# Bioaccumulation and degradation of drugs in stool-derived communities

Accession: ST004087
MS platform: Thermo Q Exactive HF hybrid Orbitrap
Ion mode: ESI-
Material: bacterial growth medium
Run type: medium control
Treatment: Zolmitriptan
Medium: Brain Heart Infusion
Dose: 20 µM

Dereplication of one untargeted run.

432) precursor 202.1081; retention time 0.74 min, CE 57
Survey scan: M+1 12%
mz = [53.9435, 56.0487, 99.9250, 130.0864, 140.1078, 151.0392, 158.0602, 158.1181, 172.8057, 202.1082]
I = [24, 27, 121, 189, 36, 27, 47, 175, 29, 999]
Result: Ion C9H16NO4-, likely [M-H]- of C9H17NO4; structure open.
Assigned peaks: m/z 56.0487 C3H6N- loss of C6H10O4; m/z 130.0864 C6H12NO2- loss of C3H4O2; m/z 140.1078 C8H14NO- loss of CH2O3; m/z 158.1181 C8H16NO2- loss of CO2; m/z 202.1082 C9H16NO4- (precursor)

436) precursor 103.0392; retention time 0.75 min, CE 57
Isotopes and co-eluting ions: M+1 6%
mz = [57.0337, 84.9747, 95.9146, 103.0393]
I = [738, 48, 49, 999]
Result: Composition C4H7O3-; not identified further.
Assigned peaks: m/z 57.0337 C3H5O- loss of CH2O2; m/z 103.0393 C4H7O3- (precursor)

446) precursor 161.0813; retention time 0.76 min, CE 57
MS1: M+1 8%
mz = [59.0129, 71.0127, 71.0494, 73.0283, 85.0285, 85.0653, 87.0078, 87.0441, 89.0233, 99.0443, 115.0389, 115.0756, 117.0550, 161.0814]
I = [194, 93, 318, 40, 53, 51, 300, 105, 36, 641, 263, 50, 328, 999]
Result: Composition C7H13O4-; not identified further.
Assigned peaks: m/z 59.0129 C2H3O2- loss of C5H10O2; m/z 71.0127 C3H3O2- loss of C4H10O2; m/z 71.0494 C4H7O- loss of C3H6O3; m/z 73.0283 C3H5O2- loss of C4H8O2; m/z 85.0285 C4H5O2- loss of C3H8O2; m/z 85.0653 C5H9O- loss of C2H4O3; m/z 87.0078 C3H3O3- loss of C4H10O; m/z 87.0441 C4H7O2- loss of C3H6O2; m/z 89.0233 C3H5O3- loss of C4H8O; m/z 99.0443 C5H7O2- loss of C2H6O2; m/z 115.0389 C5H7O3- loss of C2H6O; m/z 115.0756 C6H11O2- loss of CH2O2; m/z 117.0550 C5H9O3- loss of C2H4O; m/z 161.0814 C7H13O4- (precursor)

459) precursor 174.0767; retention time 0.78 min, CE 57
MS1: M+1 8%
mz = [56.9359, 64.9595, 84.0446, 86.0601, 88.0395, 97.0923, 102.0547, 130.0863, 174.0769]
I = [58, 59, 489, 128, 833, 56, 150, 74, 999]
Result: Composition C7H12NO4-; not identified further.
Assigned peaks: m/z 84.0446 C4H6NO- loss of C3H6O3; m/z 86.0601 C4H8NO- loss of C3H4O3; m/z 88.0395 C3H6NO2- loss of C4H6O2; m/z 102.0547 C4H8NO2- loss of C3H4O2; m/z 130.0863 C6H12NO2- loss of CO2; m/z 174.0769 C7H12NO4- (precursor)

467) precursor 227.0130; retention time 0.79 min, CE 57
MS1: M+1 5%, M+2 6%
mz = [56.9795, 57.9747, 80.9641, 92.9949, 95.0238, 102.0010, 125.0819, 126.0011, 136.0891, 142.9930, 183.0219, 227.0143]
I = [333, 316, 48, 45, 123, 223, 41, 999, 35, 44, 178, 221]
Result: Ion C8H7N2O4S-, likely [M-H]- of C8H8N2O4S; structure open.
Assigned peaks: m/z 56.9795 C2HS- loss of C6H6N2O4; m/z 57.9747 CNS- loss of C7H7NO4; m/z 80.9641 HO3S- loss of C8H6N2O; m/z 95.0238 C4H3N2O- loss of C4H4O3S; m/z 102.0010 C3H4NOS- loss of C5H3NO3; m/z 126.0011 C5H4NOS- loss of C3H3NO3; m/z 183.0219 C7H7N2O2S- loss of CO2; m/z 227.0143 C8H7N2O4S- (precursor)

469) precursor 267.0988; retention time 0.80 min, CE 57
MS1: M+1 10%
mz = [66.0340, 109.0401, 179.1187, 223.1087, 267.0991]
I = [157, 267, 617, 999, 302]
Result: Composition C12H15N2O5-; not identified further.
Assigned peaks: m/z 66.0340 C4H4N-; m/z 109.0401 C5H5N2O- loss of C7H10O4; m/z 179.1187 C10H15N2O- loss of C2O4; m/z 223.1087 C11H15N2O3- loss of CO2; m/z 267.0991 C12H15N2O5- (precursor)

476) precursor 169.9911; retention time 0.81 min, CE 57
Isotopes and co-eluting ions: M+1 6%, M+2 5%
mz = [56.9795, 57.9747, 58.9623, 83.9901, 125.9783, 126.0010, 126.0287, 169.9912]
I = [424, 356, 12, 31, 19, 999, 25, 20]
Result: Ion C6H4NO3S-, likely [M-H]- of C6H5NO3S; structure open.
Assigned peaks: m/z 56.9795 C2HS- loss of C4H3NO3; m/z 57.9747 CNS- loss of C5H4O3; m/z 126.0010 C5H4NOS- loss of CO2; m/z 169.9912 C6H4NO3S- (precursor)
Candidates for C6H5NO3S [M-H]-, with the chance of each: 2-acetyl-1,3-thiazole-4-carboxylic acid, CC(=O)c1nc(C(=O)O)cs1 0.23; 5-acetyl-1,3-thiazole-2-carboxylic acid, CC(=O)c1cnc(C(=O)O)s1 0.04; 2-acetyl-1,3-thiazole-5-carboxylic acid, CC(=O)c1ncc(C(=O)O)s1 0.03; not listed 0.70

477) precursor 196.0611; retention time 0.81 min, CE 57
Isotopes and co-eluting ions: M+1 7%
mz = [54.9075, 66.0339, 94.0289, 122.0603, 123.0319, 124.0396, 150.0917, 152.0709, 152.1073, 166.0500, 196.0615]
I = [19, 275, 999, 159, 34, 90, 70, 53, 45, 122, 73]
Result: Ion C9H10NO4-, likely [M-H]- of C9H11NO4; structure open.
Assigned peaks: m/z 66.0339 C4H4N- loss of C5H6O4; m/z 94.0289 C5H4NO- loss of C4H6O3; m/z 122.0603 C7H8NO- loss of C2H2O3; m/z 124.0396 C6H6NO2- loss of C3H4O2; m/z 152.0709 C8H10NO2- loss of CO2; m/z 166.0500 C8H8NO3- loss of CH2O; m/z 196.0615 C9H10NO4- (precursor)
Candidates for C9H11NO4 [M-H]-, with the chance of each: alapyridaine, CC(C(=O)[O-])[n+]1cc(O)ccc1CO 0.06; 2-[2-formyl-5-(hydroxymethyl)pyrrol-1-yl]propanoic acid, CC(C(=O)O)n1c(C=O)ccc1CO (in silico) 0.03; CCn1cc(C(=O)O)c(=O)cc1CO (in silico) 0.03; not listed 0.88

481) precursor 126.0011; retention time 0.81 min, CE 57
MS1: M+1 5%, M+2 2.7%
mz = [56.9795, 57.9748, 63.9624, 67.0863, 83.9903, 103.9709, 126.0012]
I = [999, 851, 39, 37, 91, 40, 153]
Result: Composition C5H4NOS-; not identified further.
Assigned peaks: m/z 56.9795 C2HS- loss of C3H3NO; m/z 57.9748 CNS- loss of C4H4O; m/z 83.9903 C3H2NS- loss of C2H2O; m/z 126.0012 C5H4NOS- (precursor)

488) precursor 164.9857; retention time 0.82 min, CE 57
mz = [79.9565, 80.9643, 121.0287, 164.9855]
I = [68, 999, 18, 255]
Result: Ion C4H5O5S-, likely [M-H]- of C4H6O5S; structure open.
Assigned peaks: m/z 80.9643 HO3S- loss of C4H4O2; m/z 164.9855 C4H5O5S- (precursor)
Candidates for C4H6O5S [M-H]-, with the chance of each: 5-oxooxolane-3-sulfonic acid, O=C1CC(S(=O)(=O)O)CO1 0.20; 5-oxooxolane-2-sulfonic acid, O=C1CCC(S(=O)(=O)O)O1 0.10; 2-oxooxolane-3-sulfonic acid, O=C1OCCC1S(=O)(=O)O 0.04; not listed 0.66

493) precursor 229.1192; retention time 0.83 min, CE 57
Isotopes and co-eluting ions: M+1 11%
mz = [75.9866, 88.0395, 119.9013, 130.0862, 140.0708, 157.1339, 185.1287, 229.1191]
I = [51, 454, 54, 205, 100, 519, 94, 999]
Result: Ion C10H17N2O4-, likely [M-H]- of C10H18N2O4; structure open.
Assigned peaks: m/z 88.0395 C3H6NO2- loss of C7H11NO2; m/z 130.0862 C6H12NO2- loss of C4H5NO2; m/z 140.0708 C7H10NO2- loss of C3H7NO2; m/z 157.1339 C8H17N2O- loss of C2O3; m/z 185.1287 C9H17N2O2- loss of CO2; m/z 229.1191 C10H17N2O4- (precursor)
Candidates for C10H18N2O4 [M-H]-, with the chance of each: 2-[(2-formamido-4-methylpentanoyl)amino]propanoic acid, CC(C)CC(NC=O)C(=O)NC(C)C(=O)O 0.30; CCC(C)C(NC=O)C(=O)NC(C)C(=O)O (in silico) 0.08; not listed 0.62

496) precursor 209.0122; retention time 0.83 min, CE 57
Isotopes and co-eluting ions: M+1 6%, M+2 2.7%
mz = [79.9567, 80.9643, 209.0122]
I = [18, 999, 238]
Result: Ion C6H9O6S-, likely [M-H]- of C6H10O6S; structure open.
Assigned peaks: m/z 80.9643 HO3S- loss of C6H8O3; m/z 209.0122 C6H9O6S- (precursor)

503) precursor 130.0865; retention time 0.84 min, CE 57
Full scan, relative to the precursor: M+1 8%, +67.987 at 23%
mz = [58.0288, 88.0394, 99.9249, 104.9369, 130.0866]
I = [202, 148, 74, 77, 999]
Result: Composition C6H12NO2-; not identified further.
Assigned peaks: m/z 58.0288 C2H4NO- loss of C4H8O; m/z 88.0394 C3H6NO2- loss of C3H6; m/z 130.0866 C6H12NO2- (precursor)

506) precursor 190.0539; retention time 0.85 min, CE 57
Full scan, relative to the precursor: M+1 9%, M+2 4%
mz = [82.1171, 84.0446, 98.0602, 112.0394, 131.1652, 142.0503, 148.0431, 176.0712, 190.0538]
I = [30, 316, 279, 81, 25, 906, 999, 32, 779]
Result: Putatively N-acetyl-dl-methionine (C7H13NO3S, [M-H]-): CSCCC(N=C(C)O)C(=O)O.
Assigned peaks: m/z 84.0446 C4H6NO- loss of C3H6O2S; m/z 98.0602 C5H8NO- loss of C2H4O2S; m/z 112.0394 C5H6NO2- loss of C2H6OS; m/z 142.0503 C6H8NO3- loss of CH4S; m/z 148.0431 C5H10NO2S- loss of C2H2O; m/z 190.0538 C7H12NO3S- (precursor)

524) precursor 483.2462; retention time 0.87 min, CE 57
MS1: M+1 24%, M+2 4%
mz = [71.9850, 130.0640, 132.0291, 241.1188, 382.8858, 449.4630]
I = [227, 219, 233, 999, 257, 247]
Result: Composition C22H35N4O8-; not identified further. Another ion of the same compound would help confirm this.
Assigned peaks: m/z 130.0640 C9H8N-; m/z 132.0291 C4H6NO4-; m/z 241.1188 C11H17N2O4-

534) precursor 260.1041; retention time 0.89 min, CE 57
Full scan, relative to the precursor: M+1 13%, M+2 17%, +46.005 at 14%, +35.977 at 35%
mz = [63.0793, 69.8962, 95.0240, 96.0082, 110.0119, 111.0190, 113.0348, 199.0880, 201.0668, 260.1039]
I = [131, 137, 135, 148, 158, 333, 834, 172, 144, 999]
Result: Best ion formula, uncertain: C13H14N3O3-.
Assigned peaks: m/z 95.0240 C4H3N2O- loss of C9H11NO2; m/z 96.0082 C4H2NO2- loss of C9H12N2O; m/z 111.0190 C4H3N2O2- loss of C9H11NO; m/z 113.0348 C4H5N2O2- loss of C9H9NO; m/z 199.0880 C12H11N2O- loss of CH3NO2; m/z 201.0668 C11H9N2O2- loss of C2H5NO; m/z 260.1039 C13H14N3O3- (precursor)

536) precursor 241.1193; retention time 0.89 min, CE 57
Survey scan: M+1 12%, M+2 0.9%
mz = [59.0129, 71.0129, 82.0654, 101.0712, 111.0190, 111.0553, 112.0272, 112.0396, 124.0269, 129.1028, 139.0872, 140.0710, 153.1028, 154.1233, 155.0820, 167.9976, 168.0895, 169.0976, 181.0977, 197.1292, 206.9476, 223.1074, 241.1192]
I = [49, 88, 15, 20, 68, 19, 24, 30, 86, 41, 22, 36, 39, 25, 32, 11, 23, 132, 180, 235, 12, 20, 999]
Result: Composition C11H17N2O4-; not identified further.
Assigned peaks: m/z 59.0129 C2H3O2- loss of C9H14N2O2; m/z 71.0129 C3H3O2- loss of C8H14N2O2; m/z 82.0654 C5H8N- loss of C6H9NO4; m/z 101.0712 C4H9N2O- loss of C7H8O3; m/z 111.0190 C4H3N2O2- loss of C7H14O2; m/z 111.0553 C5H7N2O- loss of C6H10O3; m/z 112.0396 C5H6NO2- loss of C6H11NO2; m/z 129.1028 C6H13N2O- loss of C5H4O3; m/z 139.0872 C7H11N2O- loss of C4H6O3; m/z 140.0710 C7H10NO2- loss of C4H7NO2; m/z 153.1028 C8H13N2O- loss of C3H4O3; m/z 154.1233 C9H16NO- loss of C2HNO3; m/z 155.0820 C7H11N2O2- loss of C4H6O2; m/z 169.0976 C8H13N2O2- loss of C3H4O2; m/z 181.0977 C9H13N2O2- loss of C2H4O2; m/z 197.1292 C10H17N2O2- loss of CO2; m/z 223.1074 C11H15N2O3- loss of H2O; m/z 241.1192 C11H17N2O4- (precursor)

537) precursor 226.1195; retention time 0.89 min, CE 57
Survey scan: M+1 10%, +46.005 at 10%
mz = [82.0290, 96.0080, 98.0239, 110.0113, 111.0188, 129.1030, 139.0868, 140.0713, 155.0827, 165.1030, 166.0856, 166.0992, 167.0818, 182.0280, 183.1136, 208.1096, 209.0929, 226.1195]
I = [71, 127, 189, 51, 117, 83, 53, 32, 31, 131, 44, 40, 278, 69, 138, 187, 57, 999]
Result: Composition C10H16N3O3-; not identified further.
Assigned peaks: m/z 82.0290 C4H4NO- loss of C6H12N2O2; m/z 96.0080 C4H2NO2- loss of C6H14N2O; m/z 98.0239 C4H4NO2- loss of C6H12N2O; m/z 111.0188 C4H3N2O2- loss of C6H13NO; m/z 129.1030 C6H13N2O- loss of C4H3NO2; m/z 139.0868 C7H11N2O- loss of C3H5NO2; m/z 140.0713 C7H10NO2- loss of C3H6N2O; m/z 155.0827 C7H11N2O2- loss of C3H5NO; m/z 165.1030 C9H13N2O- loss of CH3NO2; m/z 166.0856 C9H12NO2- loss of CH4N2O; m/z 167.0818 C8H11N2O2- loss of C2H5NO; m/z 183.1136 C9H15N2O2- loss of HNCO; m/z 208.1096 C10H14N3O2- loss of H2O; m/z 209.0929 C10H13N2O3- loss of NH3; m/z 226.1195 C10H16N3O3- (precursor)
